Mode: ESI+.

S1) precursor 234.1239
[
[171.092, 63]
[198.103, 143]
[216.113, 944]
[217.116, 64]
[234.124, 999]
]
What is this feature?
Ion formula probably C12H16N3O2+. RT = 137 s.
Assigned peaks: 234.124 C12H16N3O2+ (precursor); 216.113 C12H14N3O+ loss of H2O; 198.103 C12H12N3+ loss of 2 H2O; 171.092 C11H11N2+ loss of CH5NO2

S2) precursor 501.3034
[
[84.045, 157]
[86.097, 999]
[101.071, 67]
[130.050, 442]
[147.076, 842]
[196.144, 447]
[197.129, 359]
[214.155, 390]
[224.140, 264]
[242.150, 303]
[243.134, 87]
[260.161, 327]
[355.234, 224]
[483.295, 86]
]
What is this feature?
Likely formula C22H40N6O7 ([M+H]+, ion C22H41N6O7+). RT = 137 s.
Assigned peaks: 483.295 C22H39N6O6+ loss of H2O; 355.234 C17H31N4O4+; 260.161 C11H22N3O4+; 243.134 C11H19N2O4+; 242.150 C11H20N3O3+; 224.140 C11H18N3O2+; 214.155 C10H20N3O2+; 197.129 C10H17N2O2+; 196.144 C10H18N3O+; 147.076 C5H11N2O3+; 130.050 C5H8NO3+; 101.071 C4H9N2O+; 86.097 C5H12N+; 84.045 C4H6NO+
Ranked candidates for C22H40N6O7 [M+H]+: 11% CC(C)CC(NC(=O)C(N)CCC(N)=O)C(=O)NC(CC(C)C)C(=O)NC(CCC(N)=O)C(=O)O (in silico); 4% CCC(C)C(NC(=O)C(N)CCC(N)=O)C(=O)NC(CC(C)C)C(=O)NC(CCC(N)=O)C(=O)O (in silico); 85% not listed

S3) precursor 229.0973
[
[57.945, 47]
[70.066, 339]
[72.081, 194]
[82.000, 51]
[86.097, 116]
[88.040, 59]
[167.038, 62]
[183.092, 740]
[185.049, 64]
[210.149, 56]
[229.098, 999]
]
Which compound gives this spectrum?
Likely formula C13H12N2O2 ([M+H]+, ion C13H13N2O2+). RT = 138 s.
Assigned peaks: 229.098 C13H13N2O2+ (precursor); 183.092 C12H11N2+ loss of CH2O2; 88.040 C3H6NO2+; 70.066 C4H8N+
Ranked candidates for C13H12N2O2 [M+H]+: 21% 1,4,5,10-tetrahydrophenazine-1-carboxylic acid, O=C(O)C1C=CCC2=C1Nc1ccccc1N2; 10% CC1=NC(C(=O)O)Cc2c1[nH]c1ccccc21; 69% not listed

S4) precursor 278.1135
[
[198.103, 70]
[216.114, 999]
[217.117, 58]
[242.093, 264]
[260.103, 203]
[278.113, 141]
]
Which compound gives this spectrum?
Likely formula C13H15N3O4 ([M+H]+, ion C13H16N3O4+). RT = 139 s.
Assigned peaks: 278.113 C13H16N3O4+ (precursor); 260.103 C13H14N3O3+ loss of H2O; 242.093 C13H12N3O2+ loss of 2 H2O; 216.114 C12H14N3O+ loss of CH2O3; 198.103 C12H12N3+ loss of CH4O4

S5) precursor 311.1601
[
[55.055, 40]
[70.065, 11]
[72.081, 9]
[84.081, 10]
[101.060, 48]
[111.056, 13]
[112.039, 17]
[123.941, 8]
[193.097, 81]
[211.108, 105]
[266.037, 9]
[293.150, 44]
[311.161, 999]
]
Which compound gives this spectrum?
Ion formula probably C15H23N2O5+. RT = 139 s.
Assigned peaks: 311.161 C15H23N2O5+ (precursor); 293.150 C15H21N2O4+ loss of H2O; 211.108 C10H15N2O3+; 193.097 C10H13N2O2+; 112.039 C5H6NO2+; 111.056 C5H7N2O+; 101.060 C5H9O2+; 84.081 C5H10N+; 72.081 C4H10N+; 70.065 C4H8N+; 55.055 C4H7+
Ranked candidates for C15H22N2O5 [M+H]+: 31% 5-[[3-(4-carboxybutoxy)-2-pyridinyl]amino]pentanoic acid, O=C(O)CCCCNc1ncccc1OCCCCC(=O)O; 3% O=C(O)CCCCN(CCCCC(=O)O)c1ncccc1O (in silico); 66% not listed

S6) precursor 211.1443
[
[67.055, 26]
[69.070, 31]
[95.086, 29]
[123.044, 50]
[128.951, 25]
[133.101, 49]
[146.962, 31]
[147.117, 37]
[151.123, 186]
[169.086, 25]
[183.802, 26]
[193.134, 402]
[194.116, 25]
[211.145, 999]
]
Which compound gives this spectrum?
The ion is C11H19N2O2+. Possibly formed in the source. RT = 139 s.
Assigned peaks: 211.145 C11H19N2O2+ (precursor); 193.134 C11H17N2O+ loss of H2O; 151.123 C9H15N2+ loss of C2H4O2; 133.101 C10H13+ loss of CH6N2O2; 123.044 C7H7O2+ loss of C4H12N2; 95.086 C7H11+; 69.070 C5H9+; 67.055 C5H7+

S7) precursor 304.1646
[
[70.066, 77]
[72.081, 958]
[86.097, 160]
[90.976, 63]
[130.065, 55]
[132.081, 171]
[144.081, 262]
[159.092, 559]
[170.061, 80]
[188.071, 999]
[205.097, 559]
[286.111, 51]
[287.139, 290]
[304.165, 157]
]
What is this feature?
[M+H]+ of C16H21N3O3. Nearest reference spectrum Val-trp, CC(C)C(N)C(=O)NC(Cc1c[nH]c2ccccc12)C(=O)O; the fit is partial, so an isomer is as likely. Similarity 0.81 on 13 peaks. RT = 140 s.
Assigned peaks: 304.165 C16H22N3O3+ (precursor); 287.139 C16H19N2O3+ loss of NH3; 205.097 C11H13N2O2+ loss of C5H9NO; 188.071 C11H10NO2+; 170.061 C11H8NO+; 159.092 C10H11N2+; 144.081 C10H10N+; 132.081 C9H10N+; 130.065 C9H8N+; 86.097 C5H12N+; 72.081 C4H10N+; 70.066 C4H8N+

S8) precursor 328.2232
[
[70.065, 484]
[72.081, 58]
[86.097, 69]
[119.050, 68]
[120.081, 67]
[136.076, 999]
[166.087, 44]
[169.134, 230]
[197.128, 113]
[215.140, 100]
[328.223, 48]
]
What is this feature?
Likely formula C16H29N3O4 ([M+H]+, ion C16H30N3O4+). RT = 143 s.
Assigned peaks: 328.223 C16H30N3O4+ (precursor); 215.140 C10H19N2O3+; 197.128 C10H17N2O2+; 169.134 C9H17N2O+; 166.087 C9H12NO2+; 136.076 C8H10NO+; 120.081 C8H10N+; 119.050 C8H7O+; 86.097 C5H12N+; 72.081 C4H10N+; 70.065 C4H8N+
Ranked candidates for C16H29N3O4 [M+H]+: 8% Pro-Val-Ile, CCC(C)C(NC(=O)C(NC(=O)C1CCCN1)C(C)C)C(=O)O; 5% Diprotin B, CC(C)CC(NC(=O)C1CCCN1C(=O)C(N)C(C)C)C(=O)O; 87% not listed

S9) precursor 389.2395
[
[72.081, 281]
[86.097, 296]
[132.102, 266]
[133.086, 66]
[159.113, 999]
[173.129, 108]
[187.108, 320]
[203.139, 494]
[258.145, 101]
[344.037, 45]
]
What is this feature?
Likely formula C17H32N4O6 ([M+H]+, ion C17H33N4O6+). RT = 145 s.
Assigned peaks: 258.145 C11H20N3O4+; 203.139 C9H19N2O3+; 187.108 C8H15N2O3+; 173.129 C8H17N2O2+; 159.113 C7H15N2O2+; 133.086 C6H13O3+; 132.102 C6H14NO2+; 86.097 C5H12N+; 72.081 C4H10N+

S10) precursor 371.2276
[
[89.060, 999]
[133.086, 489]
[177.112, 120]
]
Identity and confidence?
Best structure, with high confidence: Octaethylene glycol, OCCOCCOCCOCCOCCOCCOCCOCCO (C16H34O9, [M+H]+). RT = 148 s.
Assigned peaks: 177.112 C8H17O4+ (*CCOCCOCCOCCO); 133.086 C6H13O3+ (*CCOCCOCCO); 89.060 C4H9O2+ (*CCOCCO)
Ranked candidates for C16H34O9 [M+H]+: 92% Octaethylene glycol, OCCOCCOCCOCCOCCOCCOCCOCCO; 8% not listed

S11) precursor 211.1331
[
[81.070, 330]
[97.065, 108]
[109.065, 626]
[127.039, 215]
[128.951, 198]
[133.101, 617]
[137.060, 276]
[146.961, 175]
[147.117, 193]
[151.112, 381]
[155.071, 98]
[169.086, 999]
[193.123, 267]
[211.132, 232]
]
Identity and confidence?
Likely formula C12H18O3 ([M+H]+, ion C12H19O3+). RT = 150 s.
Assigned peaks: 211.132 C12H19O3+ (precursor); 193.123 C12H17O2+ loss of H2O; 169.086 C9H13O3+ loss of C3H6; 155.071 C8H11O3+ loss of C4H8; 151.112 C10H15O+ loss of C2H4O2; 147.117 C11H15+ loss of CH2O2 + H2O; 137.060 C8H9O2+ loss of C4H10O; 133.101 C10H13+ loss of C2H6O3; 127.039 C6H7O3+ loss of C6H12; 109.065 C7H9O+; 97.065 C6H9O+; 81.070 C6H9+
Ranked candidates for C12H18O3 [M+H]+: 45% Jasmonic acid, CCC=CCC1C(=O)CCC1CC(=O)O; 4% 2-[2-(3-methylbut-2-enyl)-3-oxocyclopentyl]acetic acid, CC(C)=CCC1C(=O)CCC1CC(=O)O; 4% Botryosphaerinone, CCC=CCC1CC(=O)CC1CC(=O)O; 47% not listed

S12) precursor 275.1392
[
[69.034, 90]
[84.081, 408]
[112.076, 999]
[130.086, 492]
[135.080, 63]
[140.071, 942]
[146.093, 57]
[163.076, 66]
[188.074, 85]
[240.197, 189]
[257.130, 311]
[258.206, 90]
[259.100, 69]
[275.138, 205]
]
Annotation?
Likely formula C15H18N2O3 ([M+H]+, ion C15H19N2O3+). RT = 150 s.
Assigned peaks: 275.138 C15H19N2O3+ (precursor); 163.076 C10H11O2+; 140.071 C7H10NO2+; 135.080 C9H11O+; 130.086 C6H12NO2+; 112.076 C6H10NO+; 84.081 C5H10N+; 69.034 C4H5O+
Ranked candidates for C15H18N2O3 [M+H]+: 10% O=C(O)CCCCNCC(=O)c1c[nH]c2ccccc12 (in silico); 90% not listed

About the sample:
Organism: Rattus norvegicus
Acquired on: Q Exactive
Preparation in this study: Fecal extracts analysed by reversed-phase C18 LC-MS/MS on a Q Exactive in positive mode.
Treatment: prebiotic diet
Setting: chronic disruption of rhythms
Material: feces
Data set: ONR Primary - Rat - fecal
Repository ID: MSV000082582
